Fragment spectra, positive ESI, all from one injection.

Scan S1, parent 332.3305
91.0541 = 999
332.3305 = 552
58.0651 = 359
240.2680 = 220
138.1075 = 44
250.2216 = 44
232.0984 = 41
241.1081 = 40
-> The ion is C23H42N+. Class: Benzene and substituted derivatives. (p = 1.00). Retention time: 9.7 min. Energy setting: 50.

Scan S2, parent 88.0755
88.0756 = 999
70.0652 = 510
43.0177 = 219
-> The ion is C4H10NO+. May be an in-source fragment. (p = 1.00). Retention time: 9.8 min. Energy setting: 50.

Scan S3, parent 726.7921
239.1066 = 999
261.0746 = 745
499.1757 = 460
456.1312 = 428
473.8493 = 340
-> No confident match or formula. Retention time: 9.8 min. Energy setting: 50.

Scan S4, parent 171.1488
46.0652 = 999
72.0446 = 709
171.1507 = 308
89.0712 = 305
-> C9H19N2O+; most likely C9H18N2O as [M+H]+. No structure assigned. Class: Organic carbonic acids and derivatives. (p = 0.94). Retention time: 9.8 min. Energy setting: 50.
Ranked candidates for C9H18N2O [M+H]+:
3-Cyclohexyl-1,1-dimethylurea, CN(C)C(=O)NC1CCCCC1: 0.15
something else: 0.85

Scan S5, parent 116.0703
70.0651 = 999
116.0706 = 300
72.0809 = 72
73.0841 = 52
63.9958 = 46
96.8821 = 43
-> [M+H]+ of C5H9NO2: Proline, O=C(O)C1CCCN1. Class: Carboxylic acids and derivatives. (p = 0.96). Retention time: 9.8 min. Energy setting: 50.
Ranked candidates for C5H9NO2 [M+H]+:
Proline, O=C(O)C1CCCN1: 0.96
something else: 0.04

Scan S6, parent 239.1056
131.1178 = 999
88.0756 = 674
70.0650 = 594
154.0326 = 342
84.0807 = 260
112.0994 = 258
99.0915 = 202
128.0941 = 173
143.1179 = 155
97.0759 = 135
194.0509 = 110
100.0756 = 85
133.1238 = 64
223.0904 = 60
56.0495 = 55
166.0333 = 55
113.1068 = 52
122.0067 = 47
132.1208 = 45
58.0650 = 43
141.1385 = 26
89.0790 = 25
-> Tentative: 4-(2-Hydroxyethyl)-1-piperazineethanesulfonic acid (C8H18N2O4S, [M+H]+), O=S(=O)([O-])CCN1CC[NH+](CCO)CC1, or a close isomer. Compound class: Organoheterocyclic compounds / Diazinanes. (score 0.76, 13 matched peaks) Co-elutes with S3, which gives this ion as a fragment: possibly formed in the source. Retention time: 9.8 min. Energy setting: 50.

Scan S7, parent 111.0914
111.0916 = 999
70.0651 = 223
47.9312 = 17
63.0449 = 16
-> The ion is C6H11N2+. (p = 0.99). Retention time: 9.8 min. Energy setting: 50.

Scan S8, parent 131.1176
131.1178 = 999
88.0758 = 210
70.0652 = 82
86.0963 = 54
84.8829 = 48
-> The ion is C6H15N2O+. May be an in-source fragment. (p = 0.99). Retention time: 9.8 min. Energy setting: 50.

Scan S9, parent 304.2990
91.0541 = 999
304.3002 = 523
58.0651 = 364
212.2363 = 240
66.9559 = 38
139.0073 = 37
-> [M]+ of C21H38N: Benzododecinium, CCCCCCCCCCCC[N+](C)(C)Cc1ccccc1, or an isomer much like it. Class: Benzene and substituted derivatives. (p = 0.97). Retention time: 9.8 min. Energy setting: 50.
Ranked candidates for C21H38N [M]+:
Benzododecinium, CCCCCCCCCCCC[N+](C)(C)Cc1ccccc1: 0.97
something else: 0.03

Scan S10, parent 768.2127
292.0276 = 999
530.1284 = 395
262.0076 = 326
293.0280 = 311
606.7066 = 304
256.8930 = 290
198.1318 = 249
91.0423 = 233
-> Unassigned. Retention time: 9.8 min. Energy setting: 50.

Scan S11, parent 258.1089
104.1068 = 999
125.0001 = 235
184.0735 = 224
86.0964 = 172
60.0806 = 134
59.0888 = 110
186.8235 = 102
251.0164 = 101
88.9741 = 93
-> [M]+ of Glycero-3-phosphocholine (C8H21NO6P); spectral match. C[N+](C)(C)CCOP(=O)(O)OCC(O)CO A positional isomer or stereoisomer could give the same spectrum. Belongs to Lipids and lipid-like molecules > Glycerophospholipids. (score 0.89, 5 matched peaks). Retention time: 9.8 min. Energy setting: 50.

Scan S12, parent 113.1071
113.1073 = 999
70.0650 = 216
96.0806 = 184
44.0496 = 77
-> The ion is C6H13N2+. (p = 1.00). Retention time: 9.8 min. Energy setting: 50.
Ranked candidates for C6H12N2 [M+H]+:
2,4,5-trimethyl-2,3-dihydro-1H-imidazole, CC1=C(C)NC(C)N1: 0.03
5,6-dimethyl-1,2,3,6-tetrahydropyrazine, CC1=NCCNC1C: 0.03
1,2,3,6,7,8-hexahydro-1,4-diazocine, C1=NCCNCCC1: 0.03
1-[(2R)-pyrrolidin-2-yl]ethanimine, CC(=N)C1CCCN1: 0.03
something else: 0.88

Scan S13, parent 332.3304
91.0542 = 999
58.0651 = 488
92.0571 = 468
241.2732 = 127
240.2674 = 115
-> [M]+ of C23H42N: Benzyl-dimethyl-tetradecylammonium, CCCCCCCCCCCCCC[N+](C)(C)Cc1ccccc1, or an isomer much like it. Class: Benzene and substituted derivatives. (p = 0.96). Retention time: 9.8 min. Energy setting: 50.
Ranked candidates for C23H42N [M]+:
Benzyl-dimethyl-tetradecylammonium, CCCCCCCCCCCCCC[N+](C)(C)Cc1ccccc1: 0.96
something else: 0.04

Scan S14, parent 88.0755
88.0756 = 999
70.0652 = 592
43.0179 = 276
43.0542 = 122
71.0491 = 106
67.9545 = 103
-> The ion is C4H10NO+. (p = 1.00). Retention time: 9.8 min. Energy setting: 50.

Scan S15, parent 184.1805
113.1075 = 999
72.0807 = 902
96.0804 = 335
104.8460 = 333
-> The ion is C10H22N3+. (p = 1.00). Retention time: 9.8 min. Energy setting: 50.

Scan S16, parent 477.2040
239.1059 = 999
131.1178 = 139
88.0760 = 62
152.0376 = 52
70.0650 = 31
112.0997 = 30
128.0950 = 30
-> The ion is C16H37N4O8S2+. Class: Diazinanes. (p = 0.99). Retention time: 9.8 min. Energy setting: 50.

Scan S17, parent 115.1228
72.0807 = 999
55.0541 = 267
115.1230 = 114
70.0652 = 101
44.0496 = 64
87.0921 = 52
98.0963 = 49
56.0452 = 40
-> C6H15N2+; most likely C6H14N2 as [M+H]+. No structure assigned. (p = 0.74). Retention time: 9.9 min. Energy setting: 50.
Ranked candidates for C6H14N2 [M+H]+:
2,4,5-trimethylimidazolidine, CC1NC(C)C(C)N1: 0.05
2-methyl-1,3-diazepane, CC1NCCCCN1: 0.04
N'-ethenylbutane-1,4-diamine, C=CNCCCCN: 0.04
2-(aziridin-1-yl)-2-methylpropan-1-amine, CC(C)(CN)N1CC1: 0.03
something else: 0.84

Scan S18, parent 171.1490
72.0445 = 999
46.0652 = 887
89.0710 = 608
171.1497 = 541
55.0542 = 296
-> [M+H]+ of C9H18N2O: 3-Cyclohexyl-1,1-dimethylurea, CN(C)C(=O)NC1CCCCC1. Class: Organic carbonic acids and derivatives. (p = 0.92). Retention time: 9.9 min. Energy setting: 50.
Ranked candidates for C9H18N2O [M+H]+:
3-Cyclohexyl-1,1-dimethylurea, CN(C)C(=O)NC1CCCCC1: 0.92
something else: 0.08

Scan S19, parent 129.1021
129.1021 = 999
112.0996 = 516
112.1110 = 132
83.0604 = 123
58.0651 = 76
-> The ion is C6H13N2O+. (p = 1.00). Retention time: 9.9 min. Energy setting: 50.
Ranked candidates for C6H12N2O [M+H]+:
1-oxido-4-aza-1-azoniabicyclo[2.2.2]octane, [O-][N+]12CCN(CC1)CC2: 0.22
6-hydroxy-1,6-diazabicyclo[3.2.1]octane, ON1CN2CCCC1C2: 0.04
something else: 0.74

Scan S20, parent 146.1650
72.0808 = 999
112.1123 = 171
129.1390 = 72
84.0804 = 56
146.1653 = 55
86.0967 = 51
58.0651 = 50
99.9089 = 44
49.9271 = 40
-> Neutral formula C7H19N3 ([M+H]+); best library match spermidine, SMILES NCCCCNCCCN. (Organic nitrogen compounds / Organonitrogen compounds). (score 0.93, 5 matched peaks). Retention time: 9.9 min. Energy setting: 50.

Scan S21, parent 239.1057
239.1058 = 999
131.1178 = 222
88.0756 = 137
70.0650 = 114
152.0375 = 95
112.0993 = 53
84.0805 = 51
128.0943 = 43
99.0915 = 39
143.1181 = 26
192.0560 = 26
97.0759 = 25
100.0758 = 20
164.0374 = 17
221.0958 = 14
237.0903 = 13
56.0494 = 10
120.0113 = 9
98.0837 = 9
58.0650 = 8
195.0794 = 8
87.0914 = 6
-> Neutral formula C8H18N2O4S ([M+H]+); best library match 4-(2-Hydroxyethyl)-1-piperazineethanesulfonic acid, SMILES O=S(=O)([O-])CCN1CC[NH+](CCO)CC1. No standard was run, so an isomer is possible. Class: Diazinanes. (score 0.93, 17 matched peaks). Retention time: 9.9 min. Energy setting: 50.

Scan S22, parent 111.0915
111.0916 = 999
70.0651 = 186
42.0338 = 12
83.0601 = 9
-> The ion is C6H11N2+. (p = 0.99). Retention time: 9.9 min. Energy setting: 50.

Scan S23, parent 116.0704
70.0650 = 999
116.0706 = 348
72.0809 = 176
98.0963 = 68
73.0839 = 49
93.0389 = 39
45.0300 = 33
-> [M+H]+ of C5H9NO2: Proline, O=C(O)C1CCCN1. Class: Carboxylic acids and derivatives. (p = 0.95). Retention time: 9.9 min. Energy setting: 50.
Ranked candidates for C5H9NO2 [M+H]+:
Proline, O=C(O)C1CCCN1: 0.95
something else: 0.05

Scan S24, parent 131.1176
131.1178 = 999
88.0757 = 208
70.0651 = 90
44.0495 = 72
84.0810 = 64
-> The ion is C6H15N2O+. May be an in-source fragment. (p = 1.00). Retention time: 9.9 min. Energy setting: 50.

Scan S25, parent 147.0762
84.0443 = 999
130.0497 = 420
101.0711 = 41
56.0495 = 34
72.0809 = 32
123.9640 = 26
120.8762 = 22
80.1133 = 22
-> [M+H]+ of C5H10N2O3: Glutamine, NC(=O)CCC(N)C(=O)O. Class: Carboxylic acids and derivatives. (p = 0.91). Retention time: 9.9 min. Energy setting: 50.
Ranked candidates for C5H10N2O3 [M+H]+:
Glutamine, NC(=O)CCC(N)C(=O)O: 0.91
something else: 0.09

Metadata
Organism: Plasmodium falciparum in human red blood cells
Mass spectrometer: Thermo Orbitrap Exploris 240
Sample metadata: material: red blood cells; dose: 41 µM; strain: PfD7-GFP; health: infected; time: 12 h; chromatography: HILIC; Atlantis Premier BEH Z-HILIC (100 x 2.1mm, 1.7um)
Study: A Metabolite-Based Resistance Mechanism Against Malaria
